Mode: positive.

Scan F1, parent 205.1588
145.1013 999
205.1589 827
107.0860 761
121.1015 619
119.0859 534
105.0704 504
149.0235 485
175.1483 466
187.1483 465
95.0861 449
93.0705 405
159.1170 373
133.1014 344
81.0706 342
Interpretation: Ion formula C14H21O+; adduct and structure open. Confidence 1.00. Collision energy 27.5.
Peak formulas, by exact mass: 81.0706 C6H9+ | 93.0705 C7H9+ | 95.0861 C7H11+ | 105.0704 C8H9+ | 107.0860 C8H11+ | 119.0859 C9H11+ | 121.1015 C9H13+ | 133.1014 C10H13+ | 145.1013 C11H13+ | 159.1170 C12H15+ | 175.1483 C13H19+ | 187.1483 C14H19+ | 205.1589 C14H21O+ precursor

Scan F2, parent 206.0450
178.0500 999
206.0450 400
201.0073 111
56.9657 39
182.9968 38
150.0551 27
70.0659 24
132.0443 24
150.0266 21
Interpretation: Likely formula C10H7NO4 ([M+H]+, ion C10H8NO4+). Likely class: Quinolines and derivatives. Confidence 0.96. Collision energy 27.5.
Peak formulas, by exact mass: 178.0500 C9H8NO3+ | 206.0450 C10H8NO4+ precursor
Candidates for C10H7NO4 [M+H]+, with the chance of each: xanthurenic acid, O=C(O)c1cc(O)c2cccc(O)c2n1 (35%) | 6-hydroxykynurenic acid, O=C(O)c1cc(=O)c2cc(O)ccc2[nH]1 (4%) | none of these (61%)

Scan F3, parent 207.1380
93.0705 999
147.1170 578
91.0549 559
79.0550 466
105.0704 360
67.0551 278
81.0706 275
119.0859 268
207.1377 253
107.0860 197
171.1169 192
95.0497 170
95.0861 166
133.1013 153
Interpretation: Ion formula C13H19O2+; adduct and structure open. Confidence 1.00. Collision energy 27.5.
Peak formulas, by exact mass: 67.0551 C5H7+ | 79.0550 C6H7+ | 81.0706 C6H9+ | 91.0549 C7H7+ | 93.0705 C7H9+ | 95.0497 C6H7O+ | 95.0861 C7H11+ | 105.0704 C8H9+ | 107.0860 C8H11+ | 119.0859 C9H11+ | 133.1013 C10H13+ | 147.1170 C11H15+ | 171.1169 C13H15+ | 207.1377 C13H19O2+ precursor

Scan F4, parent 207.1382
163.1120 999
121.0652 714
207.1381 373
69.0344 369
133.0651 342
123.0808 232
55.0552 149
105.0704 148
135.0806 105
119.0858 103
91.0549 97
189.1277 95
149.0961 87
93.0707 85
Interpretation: Ion formula C13H19O2+; adduct and structure open. Confidence 1.00. Collision energy 27.5.
Peak formulas, by exact mass: 55.0552 C4H7+ | 69.0344 C4H5O+ | 91.0549 C7H7+ | 93.0707 C7H9+ | 105.0704 C8H9+ | 119.0858 C9H11+ | 121.0652 C8H9O+ | 123.0808 C8H11O+ | 133.0651 C9H9O+ | 135.0806 C9H11O+ | 149.0961 C10H13O+ | 163.1120 C11H15O+ | 189.1277 C13H17O+ | 207.1381 C13H19O2+ precursor

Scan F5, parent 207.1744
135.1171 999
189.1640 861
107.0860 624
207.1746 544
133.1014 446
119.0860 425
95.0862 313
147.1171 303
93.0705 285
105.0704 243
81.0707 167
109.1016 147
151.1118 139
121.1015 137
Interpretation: Ion formula C14H23O+; adduct and structure open. Confidence 1.00. Collision energy 27.5.
Peak formulas, by exact mass: 81.0707 C6H9+ | 93.0705 C7H9+ | 95.0862 C7H11+ | 105.0704 C8H9+ | 107.0860 C8H11+ | 109.1016 C8H13+ | 119.0860 C9H11+ | 121.1015 C9H13+ | 133.1014 C10H13+ | 135.1171 C10H15+ | 147.1171 C11H15+ | 151.1118 C10H15O+ | 189.1640 C14H21+ | 207.1746 C14H23O+ precursor

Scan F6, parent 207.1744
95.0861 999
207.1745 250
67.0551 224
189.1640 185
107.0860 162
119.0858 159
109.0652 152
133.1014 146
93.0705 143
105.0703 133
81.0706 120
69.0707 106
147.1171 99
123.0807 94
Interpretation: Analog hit: b-Caryophyllene oxide | C=C1CCC2OC2(C)CCC2C1CC2(C)C | [M+H]+ | delta -14.0157 | -CH2. That gives C14H22O ([M+H]+). Probably one CH2 fewer (demethylated form or lower homolog); the site is not known. The formula is firmer than the structure. Collision energy 27.5.
Peak formulas, by exact mass: 67.0551 C5H7+ | 69.0707 C5H9+ | 81.0706 C6H9+ | 93.0705 C7H9+ | 95.0861 C7H11+ | 105.0703 C8H9+ | 107.0860 C8H11+ | 109.0652 C7H9O+ | 119.0858 C9H11+ | 123.0807 C8H11O+ | 133.1014 C10H13+ | 147.1171 C11H15+ | 189.1640 C14H21+ | 207.1745 C14H23O+ precursor

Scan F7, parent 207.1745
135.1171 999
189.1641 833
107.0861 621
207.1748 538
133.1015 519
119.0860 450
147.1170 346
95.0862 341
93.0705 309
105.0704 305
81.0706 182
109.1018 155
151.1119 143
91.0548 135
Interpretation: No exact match. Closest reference: b-Caryophyllene oxide, C=C1CCC2OC2(C)CCC2C1CC2(C)C ([M+H]+ 221.1900), shifted by -14.0157 (-CH2). That gives C14H22O ([M+H]+). Likely change: one CH2 fewer (demethylated form or lower homolog). The scaffold is a hypothesis. Collision energy 27.5.
Peak formulas, by exact mass: 81.0706 C6H9+ | 91.0548 C7H7+ | 93.0705 C7H9+ | 95.0862 C7H11+ | 105.0704 C8H9+ | 107.0861 C8H11+ | 109.1018 C8H13+ | 119.0860 C9H11+ | 133.1015 C10H13+ | 135.1171 C10H15+ | 147.1170 C11H15+ | 151.1119 C10H15O+ | 189.1641 C14H21+ | 207.1748 C14H23O+ precursor

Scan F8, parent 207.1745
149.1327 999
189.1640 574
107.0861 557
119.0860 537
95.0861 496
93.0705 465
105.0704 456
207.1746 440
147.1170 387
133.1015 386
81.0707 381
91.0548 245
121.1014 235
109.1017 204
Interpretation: Ion formula C14H23O+; adduct and structure open. Confidence 1.00. Collision energy 27.5.
Peak formulas, by exact mass: 81.0707 C6H9+ | 91.0548 C7H7+ | 93.0705 C7H9+ | 95.0861 C7H11+ | 105.0704 C8H9+ | 107.0861 C8H11+ | 109.1017 C8H13+ | 119.0860 C9H11+ | 121.1014 C9H13+ | 133.1015 C10H13+ | 147.1170 C11H15+ | 149.1327 C11H17+ | 189.1640 C14H21+ | 207.1746 C14H23O+ precursor
Candidates for C14H22O [M+H]+, with the chance of each: alpha-Irone, CC(=O)C=CC1C(C)=CCC(C)C1(C)C (10%) | none of these (90%)

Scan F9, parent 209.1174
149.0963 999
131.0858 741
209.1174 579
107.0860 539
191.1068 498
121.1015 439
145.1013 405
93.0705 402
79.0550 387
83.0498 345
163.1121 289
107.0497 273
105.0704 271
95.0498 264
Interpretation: Ion formula C12H17O3+; adduct and structure open. Confidence 1.00. Collision energy 27.5.
Peak formulas, by exact mass: 79.0550 C6H7+ | 83.0498 C5H7O+ | 93.0705 C7H9+ | 95.0498 C6H7O+ | 105.0704 C8H9+ | 107.0497 C7H7O+ | 107.0860 C8H11+ | 121.1015 C9H13+ | 131.0858 C10H11+ | 145.1013 C11H13+ | 149.0963 C10H13O+ | 163.1121 C11H15O+ | 191.1068 C12H15O2+ | 209.1174 C12H17O3+ precursor

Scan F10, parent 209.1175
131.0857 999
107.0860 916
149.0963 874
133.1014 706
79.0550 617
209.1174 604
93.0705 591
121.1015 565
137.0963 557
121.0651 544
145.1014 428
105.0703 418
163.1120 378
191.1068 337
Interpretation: Ion formula C12H17O3+; adduct and structure open. Confidence 1.00. Collision energy 27.5.
Peak formulas, by exact mass: 79.0550 C6H7+ | 93.0705 C7H9+ | 105.0703 C8H9+ | 107.0860 C8H11+ | 121.0651 C8H9O+ | 121.1015 C9H13+ | 131.0857 C10H11+ | 133.1014 C10H13+ | 137.0963 C9H13O+ | 145.1014 C11H13+ | 149.0963 C10H13O+ | 163.1120 C11H15O+ | 191.1068 C12H15O2+ | 209.1174 C12H17O3+ precursor

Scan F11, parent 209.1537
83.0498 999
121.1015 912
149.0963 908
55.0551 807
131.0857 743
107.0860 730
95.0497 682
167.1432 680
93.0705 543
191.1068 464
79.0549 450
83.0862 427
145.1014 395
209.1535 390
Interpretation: Ion formula C13H21O2+; adduct and structure open. Confidence 1.00. Collision energy 27.5.
Peak formulas, by exact mass: 55.0551 C4H7+ | 79.0549 C6H7+ | 83.0498 C5H7O+ | 83.0862 C6H11+ | 93.0705 C7H9+ | 95.0497 C6H7O+ | 107.0860 C8H11+ | 121.1015 C9H13+ | 131.0857 C10H11+ | 145.1014 C11H13+ | 149.0963 C10H13O+ | 167.1432 C11H19O+ | 209.1535 C13H21O2+ precursor

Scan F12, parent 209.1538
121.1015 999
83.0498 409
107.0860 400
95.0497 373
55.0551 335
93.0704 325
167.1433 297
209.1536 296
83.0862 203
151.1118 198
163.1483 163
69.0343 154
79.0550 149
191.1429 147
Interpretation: Ion formula C13H21O2+; adduct and structure open. Confidence 1.00. Collision energy 27.5.
Peak formulas, by exact mass: 55.0551 C4H7+ | 69.0343 C4H5O+ | 79.0550 C6H7+ | 83.0498 C5H7O+ | 83.0862 C6H11+ | 93.0704 C7H9+ | 95.0497 C6H7O+ | 107.0860 C8H11+ | 121.1015 C9H13+ | 151.1118 C10H15O+ | 163.1483 C12H19+ | 167.1433 C11H19O+ | 191.1429 C13H19O+ | 209.1536 C13H21O2+ precursor

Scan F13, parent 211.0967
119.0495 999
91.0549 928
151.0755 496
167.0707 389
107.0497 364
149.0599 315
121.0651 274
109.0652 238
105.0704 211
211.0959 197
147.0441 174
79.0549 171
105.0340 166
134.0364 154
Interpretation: Ion formula C11H15O4+; adduct and structure open. Confidence 1.00. Collision energy 27.5.
Peak formulas, by exact mass: 79.0549 C6H7+ | 91.0549 C7H7+ | 105.0340 C7H5O+ | 105.0704 C8H9+ | 107.0497 C7H7O+ | 109.0652 C7H9O+ | 119.0495 C8H7O+ | 121.0651 C8H9O+ | 134.0364 C8H6O2+• | 147.0441 C9H7O2+ | 149.0599 C9H9O2+ | 151.0755 C9H11O2+ | 167.0707 C9H11O3+ | 211.0959 C11H15O4+ precursor

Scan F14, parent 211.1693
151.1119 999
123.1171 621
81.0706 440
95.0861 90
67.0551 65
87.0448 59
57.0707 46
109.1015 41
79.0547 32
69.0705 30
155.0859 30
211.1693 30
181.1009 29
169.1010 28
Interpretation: Likely formula C13H22O2 ([M+H]+, ion C13H23O2+). Confidence 0.94. Collision energy 27.5.
Peak formulas, by exact mass: 57.0707 C4H9+ | 67.0551 C5H7+ | 81.0706 C6H9+ | 87.0448 C4H7O2+ | 95.0861 C7H11+ | 109.1015 C8H13+ | 123.1171 C9H15+ | 151.1119 C10H15O+ | 211.1693 C13H23O2+ precursor

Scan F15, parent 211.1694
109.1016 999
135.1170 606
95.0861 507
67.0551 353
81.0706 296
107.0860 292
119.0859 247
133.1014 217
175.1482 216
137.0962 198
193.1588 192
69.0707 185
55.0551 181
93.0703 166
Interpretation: Ion formula C13H23O2+; adduct and structure open. Confidence 1.00. Collision energy 27.5.
Peak formulas, by exact mass: 55.0551 C4H7+ | 67.0551 C5H7+ | 69.0707 C5H9+ | 81.0706 C6H9+ | 93.0703 C7H9+ | 95.0861 C7H11+ | 107.0860 C8H11+ | 109.1016 C8H13+ | 133.1014 C10H13+ | 135.1170 C10H15+ | 137.0962 C9H13O+ | 175.1482 C13H19+ | 193.1588 C13H21O+

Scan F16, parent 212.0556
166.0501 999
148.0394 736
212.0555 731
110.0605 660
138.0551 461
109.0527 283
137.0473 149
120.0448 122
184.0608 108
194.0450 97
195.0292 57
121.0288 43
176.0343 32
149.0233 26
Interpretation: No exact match. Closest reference: a known compound, O=C(O)CCC(Nc1ccc(O)cc1)C(=O)O ([M+H]+ 240.0866), shifted by -28.0313 (-C2H4). Likely C9H9NO5, observed as [M+H]+. The link is tentative. Collision energy 27.5.
Peak formulas, by exact mass: 109.0527 C6H7NO+• | 110.0605 C6H8NO+ | 120.0448 C7H6NO+ | 148.0394 C8H6NO2+ | 166.0501 C8H8NO3+ | 176.0343 C9H6NO3+ | 194.0450 C9H8NO4+ | 212.0555 C9H10NO5+ precursor

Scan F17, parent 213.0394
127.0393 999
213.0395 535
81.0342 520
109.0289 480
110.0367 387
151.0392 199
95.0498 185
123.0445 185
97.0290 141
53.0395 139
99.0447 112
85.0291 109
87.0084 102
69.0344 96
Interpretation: Ion formula C9H9O6+; adduct and structure open. Confidence 0.99. Collision energy 27.5.
Peak formulas, by exact mass: 53.0395 C4H5+ | 69.0344 C4H5O+ | 81.0342 C5H5O+ | 85.0291 C4H5O2+ | 87.0084 C3H3O3+ | 95.0498 C6H7O+ | 97.0290 C5H5O2+ | 99.0447 C5H7O2+ | 109.0289 C6H5O2+ | 110.0367 C6H6O2+• | 123.0445 C7H7O2+ | 127.0393 C6H7O3+ | 151.0392 C8H7O3+ | 213.0395 C9H9O6+ precursor

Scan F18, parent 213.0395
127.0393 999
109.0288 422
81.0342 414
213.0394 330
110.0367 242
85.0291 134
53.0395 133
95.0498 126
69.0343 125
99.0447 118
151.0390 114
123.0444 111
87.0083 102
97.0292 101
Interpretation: Ion formula C9H9O6+; adduct and structure open. Confidence 0.99. Collision energy 27.5.
Peak formulas, by exact mass: 53.0395 C4H5+ | 69.0343 C4H5O+ | 81.0342 C5H5O+ | 85.0291 C4H5O2+ | 87.0083 C3H3O3+ | 95.0498 C6H7O+ | 97.0292 C5H5O2+ | 99.0447 C5H7O2+ | 109.0288 C6H5O2+ | 110.0367 C6H6O2+• | 123.0444 C7H7O2+ | 127.0393 C6H7O3+ | 151.0390 C8H7O3+ | 213.0394 C9H9O6+ precursor

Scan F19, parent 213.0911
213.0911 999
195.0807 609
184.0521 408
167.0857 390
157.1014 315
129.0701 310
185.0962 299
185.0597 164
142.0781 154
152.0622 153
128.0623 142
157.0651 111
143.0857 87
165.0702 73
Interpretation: Ion formula C14H13O2+; adduct and structure open. Confidence 0.99. Collision energy 27.5.
Peak formulas, by exact mass: 128.0623 C10H8+• | 129.0701 C10H9+ | 142.0781 C11H10+• | 143.0857 C11H11+ | 152.0622 C12H8+• | 157.0651 C11H9O+ | 157.1014 C12H13+ | 165.0702 C13H9+ | 167.0857 C13H11+ | 184.0521 C12H8O2+• | 185.0597 C12H9O2+ | 185.0962 C13H13O+ | 195.0807 C14H11O+ | 213.0911 C14H13O2+ precursor

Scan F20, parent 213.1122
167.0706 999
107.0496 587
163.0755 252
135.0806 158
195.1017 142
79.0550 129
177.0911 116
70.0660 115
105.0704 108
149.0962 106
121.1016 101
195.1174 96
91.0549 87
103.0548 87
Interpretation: The ion is best explained as C11H17O4+. Collision energy 27.5.
Peak formulas, by exact mass: 79.0550 C6H7+ | 91.0549 C7H7+ | 103.0548 C8H7+ | 105.0704 C8H9+ | 107.0496 C7H7O+ | 121.1016 C9H13+ | 135.0806 C9H11O+ | 149.0962 C10H13O+ | 163.0755 C10H11O2+ | 167.0706 C9H11O3+ | 177.0911 C11H13O2+ | 195.1017 C11H15O3+

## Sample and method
Study organism: Perilla frutescens
Acquired on: Q Exactive
Project: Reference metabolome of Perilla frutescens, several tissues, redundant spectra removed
